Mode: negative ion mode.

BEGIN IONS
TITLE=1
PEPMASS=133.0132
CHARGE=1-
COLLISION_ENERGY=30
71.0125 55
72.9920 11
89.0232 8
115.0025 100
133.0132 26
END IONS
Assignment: The ion is C4H5O5-. Confidence 0.92. RT 610 s.
Peak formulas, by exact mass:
71.0125 C3H3O2- (loss of CH2O3)
72.9920 C2HO3- (loss of C2H4O2)
89.0232 C3H5O3- (loss of CO2)
115.0025 C4H3O4- (loss of H2O)
133.0132 C4H5O5- precursor

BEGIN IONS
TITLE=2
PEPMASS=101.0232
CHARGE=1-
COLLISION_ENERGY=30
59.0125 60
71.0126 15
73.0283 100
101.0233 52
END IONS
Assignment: The ion is C4H5O3-. Confidence 0.91. RT 612 s.
Peak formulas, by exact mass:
59.0125 C2H3O2- (loss of C2H2O)
71.0126 C3H3O2- (loss of CH2O)
73.0283 C3H5O2- (loss of CO)
101.0233 C4H5O3- precursor

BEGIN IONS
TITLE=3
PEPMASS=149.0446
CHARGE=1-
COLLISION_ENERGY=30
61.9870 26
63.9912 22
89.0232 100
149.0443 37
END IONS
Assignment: The ion is C5H9O5-. Confidence 0.92. RT 612 s.
Peak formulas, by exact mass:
89.0232 C3H5O3- (loss of C2H4O2)
149.0443 C5H9O5- precursor

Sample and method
Source: Arabidopsis thaliana
MS platform: Thermo Q Exactive HF hybrid Orbitrap
Method: HILIC amide, negative mode
Material: plant tissue
Project: Arabidopsis Nit1 knockout metabolomics
Repository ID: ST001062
